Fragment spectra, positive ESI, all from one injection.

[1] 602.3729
89.0593 ... 101 C4H9O2+, 125.0963 ... 13, 133.0856 ... 96 C6H13O3+, 177.1116 ... 18, 189.1126 ... 11, 197.1182 ... 14, 215.1272 ... 999 C11H19O4+, 241.1433 ... 29,
259.1533 ... 208 C13H23O5+, 285.1714 ... 14, 303.1792 ... 177 C15H27O6+, 329.1960 ... 12, 347.2054 ... 58, 391.2343 ... 14
Call: C27H56NO13+; most likely C27H52O13 as [M+NH4]+. No structure assigned. Estimated probability 0.98. Retention time: 6.0 min.
Ranked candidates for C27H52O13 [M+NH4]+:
O=C(O)CCCCCCCC(=O)OCCOCCOCCOCCOCCOCCOCCOCCOCCO (in silico), p=0.15
O=C(CCCCCCCC(=O)OCCOCCOCCOCCOCCO)OCCOCCOCCOCCO (in silico), p=0.07
none of these, p=0.78

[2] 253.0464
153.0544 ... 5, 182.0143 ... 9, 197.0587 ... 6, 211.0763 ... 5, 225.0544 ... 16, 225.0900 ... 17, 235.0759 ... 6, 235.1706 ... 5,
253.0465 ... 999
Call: No confident match or formula. Retention time: 6.1 min.

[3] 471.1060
149.0234 ... 18, 187.1332 ... 19, 188.1349 ... 20, 291.1103 ... 20, 363.1008 ... 18, 373.0846 ... 425, 375.0639 ... 55, 379.0928 ... 17,
389.0794 ... 16, 391.0956 ... 98 C26H15O4+ loss of CH4O4, 393.0732 ... 61 C25H13O5+ loss of C2H6O3, 407.0899 ... 29, 409.1051 ... 16, 417.0740 ... 106, 420.0615 ... 999, 435.0850 ... 181 C27H15O6+ loss of 2 H2O,
438.0717 ... 231 C26H14O7+•, 453.0966 ... 134 C27H17O7+ loss of H2O
Call: Formula only (level 4): ion C27H19O8+; adduct uncertain. Retention time: 6.1 min.

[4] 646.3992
87.0436 ... 13, 89.0592 ... 118 C4H9O2+, 107.0700 ... 11, 125.0958 ... 17, 133.0855 ... 120 C6H13O3+, 177.1114 ... 25, 189.1118 ... 13, 197.1166 ... 17,
215.1271 ... 999 C11H19O4+, 241.1427 ... 38, 259.1532 ... 233 C13H23O5+, 285.1694 ... 16, 303.1793 ... 161 C15H27O6+, 329.1945 ... 12, 347.2053 ... 50 C17H31O7+, 391.2314 ... 12
Call: C29H60NO14+; most likely C29H56O14 as [M+NH4]+. No structure assigned. Estimated probability 0.99. Retention time: 6.1 min.
Ranked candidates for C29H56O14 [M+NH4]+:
O=C(O)CCCCCCCC(=O)OCCOCCOCCOCCOCCOCCOCCOCCOCCOCCO (in silico), p=0.16
none of these, p=0.84

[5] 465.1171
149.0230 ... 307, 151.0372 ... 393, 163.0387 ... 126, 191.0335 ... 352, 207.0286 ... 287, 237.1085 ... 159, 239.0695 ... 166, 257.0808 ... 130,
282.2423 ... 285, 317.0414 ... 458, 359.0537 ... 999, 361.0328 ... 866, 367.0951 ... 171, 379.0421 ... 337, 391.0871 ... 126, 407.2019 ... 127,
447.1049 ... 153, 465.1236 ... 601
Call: No annotation. Retention time: 6.1 min.

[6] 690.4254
87.0436 ... 15, 89.0593 ... 143 C4H9O2+, 107.0699 ... 10, 125.0959 ... 18, 133.0855 ... 138 C6H13O3+, 177.1110 ... 23, 189.1119 ... 15, 197.1166 ... 17,
215.1272 ... 999 C11H19O4+, 241.1427 ... 46 C13H21O4+, 259.1533 ... 250 C13H23O5+, 285.1693 ... 21, 303.1793 ... 169 C15H27O6+, 329.1937 ... 11, 347.2055 ... 48 C17H31O7+, 391.2318 ... 13
Call: C31H64NO15+; most likely C31H60O15 as [M+NH4]+. No structure assigned. Estimated probability 0.99. Retention time: 6.2 min.
Ranked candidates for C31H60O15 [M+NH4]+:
O=C(O)CCCCCCCC(=O)OCCOCCOCCOCCOCCOCCOCCOCCOCCOCCOCCO (in silico), p=0.20
none of these, p=0.80

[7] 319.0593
149.0229 ... 7, 153.0539 ... 5, 191.0335 ... 7, 219.0797 ... 23 C16H11O+ loss of C3O4, 247.0747 ... 130 C17H11O2+ loss of C2O3, 249.0532 ... 7, 259.0591 ... 8, 263.0693 ... 24 C17H11O3+ loss of C2O2,
273.0536 ... 14, 275.0695 ... 103 C18H11O3+ loss of CO2, 287.0531 ... 6, 288.0626 ... 6, 291.0642 ... 198 C18H11O4+ loss of CO, 301.0486 ... 135, 319.0582 ... 999 precursor
Call: Ion formula C19H11O5+; adduct and structure open. Estimated probability 0.96. Retention time: 6.3 min.

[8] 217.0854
145.0644 ... 63 C10H9O+ loss of C3H4O2, 147.0800 ... 134 C10H11O+ loss of C3H2O2, 149.0598 ... 35 C9H9O2+ loss of C4H4O, 157.0644 ... 116 C11H9O+ loss of C2H4O2, 159.0439 ... 22 C10H7O2+ loss of C3H6O, 161.0593 ... 37 C10H9O2+ loss of C3H4O, 171.0441 ... 19 C11H7O2+ loss of C2H6O, 171.0800 ... 198 C12H11O+ loss of CH2O2,
173.0596 ... 34 C11H9O2+ loss of C2H4O, 175.0750 ... 134 C11H11O2+ loss of C2H2O, 189.0182 ... 29, 189.0540 ... 130 C11H9O3+ loss of C2H4, 189.0901 ... 19 C12H13O2+ loss of CO, 191.0340 ... 36, 199.0391 ... 42, 199.0749 ... 361 C13H11O2+ loss of H2O,
207.0280 ... 42, 217.0856 ... 999 precursor
Call: Ion formula C13H13O3+; adduct and structure open. Estimated probability 1.00. Retention time: 6.3 min.

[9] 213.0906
125.0592 ... 24 C7H9O2+ loss of C7H4, 129.0692 ... 23 C10H9+ loss of C4H4O2, 133.0274 ... 37 C8H5O2+ loss of C6H8, 151.0381 ... 26, 157.0646 ... 61 C11H9O+ loss of C3H4O, 157.1007 ... 30 C12H13+ loss of C2O2, 159.0428 ... 23 C10H7O2+ loss of C4H6, 167.0849 ... 123 C13H11+ loss of CH2O2,
171.0799 ... 406 C12H11O+ loss of C2H2O, 185.0593 ... 84 C12H9O2+ loss of C2H4, 185.0955 ... 168 C13H13O+ loss of CO, 193.0607 ... 21, 195.0798 ... 390 C14H11O+ loss of H2O, 213.0899 ... 999 precursor
Call: Ion formula C14H13O2+; adduct and structure open. Estimated probability 1.00. Retention time: 6.4 min.

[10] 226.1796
81.0695 ... 60 C6H9+, 83.0851 ... 52 C6H11+, 95.0851 ... 55 C7H11+, 97.1007 ... 46 C7H13+, 107.0851 ... 43 C8H11+, 111.0800 ... 25 C7H11O+, 114.0909 ... 25 C6H12NO+, 121.1008 ... 44 C9H13+,
124.1117 ... 27 C8H14N+, 138.1275 ... 23 C9H16N+ loss of C4H8O2, 163.1478 ... 256 C12H19+ loss of CH5NO2, 173.1321 ... 66 C13H17+ loss of 2 H2O + NH3, 180.1743 ... 420 C12H22N+ loss of CH2O2, 181.1583 ... 125 C12H21O+ loss of CH3NO, 190.1588 ... 28 C13H20N+ loss of 2 H2O, 198.1849 ... 145 C12H24NO+ loss of CO,
208.1691 ... 94 C13H22NO+ loss of H2O, 226.1797 ... 999 precursor
Call: Ion formula C13H24NO2+; adduct and structure open. Estimated probability 1.00. Retention time: 6.4 min.

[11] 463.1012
149.0229 ... 417 C8H5O3+, 207.0797 ... 96 C15H11O+, 235.0749 ... 278 C16H11O2+, 251.0695 ... 155 C16H11O3+, 253.0850 ... 456 C16H13O3+, 255.0646 ... 121 C15H11O4+, 279.0640 ... 212 C17H11O4+, 297.0738 ... 275 C17H13O5+,
321.0903 ... 213 C23H13O2+, 337.0850 ... 689 C23H13O3+, 339.1001 ... 146 C23H15O3+, 355.0952 ... 518 C23H15O4+, 365.0797 ... 999 C24H13O4+ loss of CH6O5, 381.0740 ... 218 C24H13O5+ loss of CH6O4, 383.0901 ... 714 C24H15O5+ loss of CH4O4, 399.0842 ... 143 C24H15O6+ loss of CH2O2 + H2O,
409.0687 ... 93 C25H13O6+ loss of 3 H2O, 427.0811 ... 117 C25H15O7+ loss of 2 H2O
Call: Ion formula C25H19O9+; adduct and structure open. Estimated probability 0.99. Retention time: 6.4 min.

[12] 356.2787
58.0648 ... 108 C3H8N+, 81.0694 ... 11 C6H9+, 84.0803 ... 15 C5H10N+, 123.1164 ... 125 C9H15+, 140.1430 ... 104 C9H18N+, 217.1428 ... 27 C11H21O4+, 356.2785 ... 999 precursor
Call: Ion formula C20H38NO4+; adduct and structure open. Class: Fatty Acyls. Estimated probability 1.00. Retention time: 6.5 min.

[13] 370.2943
72.0804 ... 131 C4H10N+, 81.0700 ... 6 C6H9+, 98.0960 ... 9 C6H12N+, 123.1165 ... 75 C9H15+, 154.1587 ... 18 C10H20N+, 172.0401 ... 7, 217.1431 ... 18 C11H21O4+, 221.1715 ... 6,
270.1446 ... 9, 342.0824 ... 9, 359.9983 ... 18, 370.2942 ... 999 precursor
Call: Ion formula C21H40NO4+; adduct and structure open. Class: Fatty Acyls. Estimated probability 1.00. Retention time: 6.5 min.

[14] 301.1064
175.0386 ... 39, 195.0801 ... 21, 201.0541 ... 49 C12H9O3+, 209.0957 ... 33, 219.0795 ... 24, 223.0749 ... 129 C15H11O2+ loss of C2H6O3, 227.0334 ... 92 C13H7O4+ loss of C4H10O, 237.0905 ... 121 C16H13O2+ loss of CH2O2 + H2O,
241.0854 ... 999 C15H13O3+ loss of C2H4O2, 247.0749 ... 81 C17H11O2+ loss of 3 H2O, 255.0652 ... 17, 255.1010 ... 88 C16H15O3+ loss of CH2O2, 259.0958 ... 16, 263.0180 ... 79, 265.0854 ... 255 C17H13O3+ loss of 2 H2O, 273.0536 ... 22,
283.0958 ... 488 C17H15O4+ loss of H2O, 290.0143 ... 15
Call: Ion formula C17H17O5+; adduct and structure open. Estimated probability 0.99. Retention time: 6.6 min.
Ranked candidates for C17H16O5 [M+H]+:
O=C(O)C=Cc1ccc(O)c(O)c1CCc1ccc(O)cc1, p=0.06
O=C1CC(c2ccc(O)c(O)c2)C(Cc2ccc(O)cc2)O1 (in silico), p=0.04
none of these, p=0.90

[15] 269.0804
133.0279 ... 18, 195.0809 ... 12, 199.0755 ... 19, 213.0908 ... 78 C14H13O2+ loss of C2O2, 223.0750 ... 135 C15H11O2+ loss of CH2O2, 225.0338 ... 12, 227.0700 ... 69 C14H11O3+ loss of C2H2O, 241.0531 ... 39,
241.0856 ... 513 C15H13O3+ loss of CO, 245.0373 ... 12, 249.0331 ... 25, 251.0352 ... 13, 251.0701 ... 65 C16H11O3+ loss of H2O, 251.1068 ... 12, 254.0571 ... 53 C15H10O4+•, 257.0386 ... 15,
263.0482 ... 22, 269.0787 ... 999 precursor
Call: Ion formula C16H13O4+; adduct and structure open. Estimated probability 1.00. Retention time: 6.8 min.

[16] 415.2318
83.0850 ... 85 C6H11+, 97.1007 ... 396 C7H13+, 107.0852 ... 116 C8H11+, 125.0957 ... 948 C8H13O+, 135.0803 ... 66 C9H11O+, 143.1064 ... 133 C8H15O2+, 153.0905 ... 92 C9H13O2+, 171.1010 ... 254 C9H15O3+,
189.1117 ... 999 C9H17O4+, 227.1271 ... 289 C12H19O4+, 243.0642 ... 55, 312.2889 ... 60, 369.0743 ... 71, 371.0527 ... 74, 397.0690 ... 91, 397.1072 ... 50,
397.2215 ... 61 C21H33O7+ loss of H2O, 415.2265 ... 285 precursor
Call: Ion formula C21H35O8+; adduct and structure open. Estimated probability 0.96. Retention time: 6.9 min.

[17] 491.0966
149.0229 ... 128 C8H5O3+, 173.0223 ... 65, 191.0331 ... 74 C10H7O4+, 239.0703 ... 72 C15H11O3+, 283.0594 ... 294 C16H11O5+, 341.0437 ... 141, 353.0430 ... 78, 359.0530 ... 185 C21H11O6+,
367.0951 ... 285 C24H15O4+, 369.0733 ... 75 C23H13O5+, 371.0523 ... 87, 383.0903 ... 180 C24H15O5+, 385.0309 ... 147, 403.0432 ... 92, 411.0847 ... 999 C25H15O6+ loss of CH4O4, 455.0742 ... 977 C26H15O8+ loss of 2 H2O,
473.0844 ... 487 C26H17O9+ loss of H2O, 491.0921 ... 344 precursor
Call: Ion formula C26H19O10+; adduct and structure open. Estimated probability 0.93. Retention time: 7.0 min.

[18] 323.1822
235.1662 ... 27 C13H24NaO2+ loss of C3H4O3, 261.1815 ... 9 C15H26NaO2+ loss of CH2O3, 277.0859 ... 6, 287.9983 ... 8, 291.1558 ... 33 C15H24NaO4+ loss of CH4O, 305.0442 ... 6, 305.0803 ... 11, 305.1717 ... 33 C16H26NaO4+ loss of H2O,
323.1819 ... 999 precursor
Call: C16H28NaO5+; most likely C16H28O5 as [M+Na]+. No structure assigned. Estimated probability 0.98. Retention time: 7.0 min.

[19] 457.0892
133.0278 ... 23 C8H5O2+, 149.0228 ... 86 C8H5O3+, 269.0793 ... 25, 309.0716 ... 56, 353.0798 ... 33 C23H13O4+, 357.0363 ... 145, 365.0804 ... 28 C24H13O4+ loss of C2H4O4, 367.0945 ... 30 C24H15O4+ loss of C2H2O4,
369.0725 ... 27, 377.0788 ... 83 C25H13O4+ loss of CH4O4, 393.0720 ... 58, 395.0905 ... 46 C25H15O5+ loss of CH2O3, 397.0681 ... 43 C24H13O6+ loss of C2H4O2, 411.0832 ... 60 C25H15O6+ loss of CH2O2, 413.1022 ... 45 C25H17O6+ loss of CO2, 421.0692 ... 245,
439.0789 ... 380 C26H15O7+ loss of H2O, 457.0877 ... 999 precursor
Call: Ion formula C26H17O8+; adduct and structure open. Estimated probability 0.99. Retention time: 7.1 min.

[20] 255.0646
171.0800 ... 46 C12H11O+ loss of C3O3, 181.0495 ... 24, 183.0180 ... 40, 191.0335 ... 22 C10H7O4+ loss of C5H4, 199.0749 ... 128 C13H11O2+ loss of C2O2, 209.0594 ... 36 C14H9O2+ loss of CH2O2, 209.0959 ... 33, 211.0749 ... 61 C14H11O2+ loss of CO2,
213.0541 ... 45 C13H9O3+ loss of C2H2O, 213.0905 ... 26, 227.0697 ... 138 C14H11O3+ loss of CO, 237.0570 ... 23, 237.0906 ... 70, 255.0653 ... 999 precursor
Call: Ion formula C15H11O4+; adduct and structure open. Estimated probability 1.00. Retention time: 7.1 min.

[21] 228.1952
81.0694 ... 178 C6H9+, 83.0851 ... 258 C6H11+, 95.0851 ... 598 C7H11+, 97.1007 ... 275 C7H13+, 109.1007 ... 550 C8H13+, 111.0800 ... 117 C7H11O+, 119.0851 ... 154 C9H11+, 123.1165 ... 97 C9H15+,
133.1008 ... 187 C10H13+ loss of C3H13NO2, 137.0957 ... 112, 147.1164 ... 125 C11H15+ loss of C2H11NO2, 149.1324 ... 76 C11H17+ loss of C2H9NO2, 151.1476 ... 157 C11H19+ loss of C2H7NO2, 175.1477 ... 999 C13H19+ loss of 2 H2O + NH3, 193.1582 ... 550 C13H21O+ loss of H2O + NH3, 210.1846 ... 535 C13H24NO+ loss of H2O,
211.1686 ... 183 C13H23O2+ loss of NH3, 228.1952 ... 394 precursor
Call: Ion formula C13H26NO2+; adduct and structure open. Class: Fatty Acyls. Estimated probability 1.00. Retention time: 7.2 min.

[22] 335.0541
249.0537 ... 56 C16H9O3+ loss of C3H2O3, 261.0538 ... 130 C17H9O3+ loss of C2H2O3, 277.0487 ... 75 C17H9O4+ loss of C2H2O2, 289.0487 ... 19, 317.0434 ... 999, 321.0381 ... 19, 335.0526 ... 751 precursor
Call: Ion formula C19H11O6+; adduct and structure open. Estimated probability 1.00. Retention time: 7.3 min.

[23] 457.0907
239.0696 ... 67 C15H11O3+, 243.0645 ... 36, 267.0645 ... 100 C16H11O4+, 301.0485 ... 65, 341.0437 ... 36, 345.0382 ... 36, 349.0846 ... 30, 355.0591 ... 309,
363.0489 ... 36, 367.0954 ... 999 C24H15O4+ loss of C2H2O4, 377.0790 ... 42 C25H13O4+ loss of CH4O4, 393.0742 ... 37, 395.0903 ... 283 C25H15O5+ loss of CH2O3, 411.0844 ... 65 C25H15O6+ loss of CH2O2, 413.1004 ... 53 C25H17O6+ loss of CO2, 421.0687 ... 160,
439.0795 ... 261 C26H15O7+ loss of H2O, 457.0886 ... 159 precursor
Call: Ion formula C26H17O8+; adduct and structure open. Estimated probability 0.99. Retention time: 7.5 min.

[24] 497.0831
133.0279 ... 36, 149.0233 ... 54 C8H5O3+, 223.0742 ... 32, 241.0843 ... 33, 331.0575 ... 94 C18H12NaO5+, 363.0244 ... 76, 379.0944 ... 49 C25H15O4+, 381.0363 ... 105,
391.0952 ... 46, 393.1098 ... 34, 409.1045 ... 37, 410.0370 ... 38, 421.1058 ... 58, 435.0819 ... 299 C25H16NaO6+ loss of CH2O3, 439.1133 ... 33, 453.0932 ... 999 C25H18NaO7+ loss of CO2,
461.1402 ... 54, 479.1526 ... 82
Call: Ion formula C26H18NaO9+; adduct and structure open. This ion alone may not settle the call. Estimated probability 0.95. Retention time: 7.5 min.

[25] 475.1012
149.0232 ... 49 C8H5O3+, 239.0689 ... 53 C15H11O3+, 267.0646 ... 75 C16H11O4+, 285.0725 ... 49, 301.0493 ... 52, 353.0775 ... 44, 355.0591 ... 477, 363.0501 ... 59 C20H11O7+,
367.0952 ... 999 C24H15O4+, 377.0793 ... 48 C25H13O4+ loss of CH6O5, 395.0900 ... 485 C25H15O5+ loss of CH4O4, 399.0468 ... 50, 411.0808 ... 49, 413.1007 ... 135 C25H17O6+ loss of CH2O3, 421.0695 ... 51, 439.0795 ... 160 C26H15O7+ loss of 2 H2O,
457.0897 ... 376 C26H17O8+ loss of H2O, 475.0994 ... 325 precursor
Call: Ion formula C26H19O9+; adduct and structure open. Estimated probability 0.97. Retention time: 7.5 min.

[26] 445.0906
149.0228 ... 14, 227.0695 ... 36, 255.0645 ... 244 C15H11O4+, 273.0750 ... 212, 279.0633 ... 15, 355.0952 ... 10, 359.0524 ... 10, 365.0800 ... 14,
381.0742 ... 11, 383.0901 ... 999 C24H15O5+ loss of CH2O3, 401.0999 ... 11, 427.0797 ... 899 C25H15O7+ loss of H2O, 445.0897 ... 374 precursor
Call: Ion formula C25H17O8+; adduct and structure open. Estimated probability 0.93. Retention time: 7.5 min.

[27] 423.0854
349.0847 ... 27, 351.1006 ... 13, 361.0846 ... 151 C25H13O3+ loss of CH2O3, 362.0880 ... 30, 377.0795 ... 302 C25H13O4+ loss of CH2O2, 378.0830 ... 55, 379.0952 ... 31, 381.0740 ... 19,
390.0510 ... 11, 391.1157 ... 11, 395.0896 ... 13, 405.0743 ... 999, 406.0777 ... 204, 423.0847 ... 956 precursor
Call: Tentative composition C26H15O6+. Estimated probability 0.67. Retention time: 7.6 min.

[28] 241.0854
123.1166 ... 15, 141.1268 ... 26, 143.1063 ... 12, 171.0797 ... 16, 181.0644 ... 37 C13H9O+ loss of C2H4O2, 181.1582 ... 26, 185.0958 ... 25 C13H13O+ loss of C2O2, 195.0800 ... 145 C14H11O+ loss of CH2O2,
198.0670 ... 12, 199.0749 ... 51 C13H11O2+ loss of C2H2O, 205.0640 ... 25 C15H9O+ loss of 2 H2O, 213.0542 ... 19 C13H9O3+ loss of C2H4, 213.0905 ... 183 C14H13O2+ loss of CO, 223.0748 ... 415 C15H11O2+ loss of H2O, 223.1696 ... 11, 224.0827 ... 40,
226.0629 ... 12, 241.0846 ... 999 precursor
Call: Ion formula C15H13O3+; adduct and structure open. Estimated probability 1.00. Retention time: 8.1 min.

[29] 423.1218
133.0282 ... 83 C8H5O2+, 175.0750 ... 148 C11H11O2+, 215.0699 ... 130 C13H11O3+, 335.0698 ... 195, 337.0853 ... 134 C23H13O3+ loss of C4H6O2, 353.0802 ... 216 C23H13O4+ loss of C4H6O, 363.0646 ... 926, 363.1010 ... 94 C25H15O3+ loss of C2H4O2,
364.0680 ... 179, 365.0800 ... 999 C24H13O4+ loss of C3H6O, 366.0835 ... 198, 377.1165 ... 118 C26H17O3+ loss of CH2O2, 381.0746 ... 640 C24H13O5+ loss of C3H6, 382.0781 ... 117, 387.1005 ... 131 C27H15O3+ loss of 2 H2O, 405.1114 ... 390 C27H17O4+ loss of H2O,
406.1149 ... 101, 423.1224 ... 344 precursor
Call: Ion formula C27H19O5+; adduct and structure open. Estimated probability 0.97. Retention time: 8.1 min.

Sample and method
Source given for the study: environmental samples
MS platform: LTQ Orbitrap Elite
Study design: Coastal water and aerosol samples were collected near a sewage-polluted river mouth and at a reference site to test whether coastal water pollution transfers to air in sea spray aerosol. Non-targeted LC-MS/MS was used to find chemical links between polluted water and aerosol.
Run details: material: sea spray aerosol on filter
Project: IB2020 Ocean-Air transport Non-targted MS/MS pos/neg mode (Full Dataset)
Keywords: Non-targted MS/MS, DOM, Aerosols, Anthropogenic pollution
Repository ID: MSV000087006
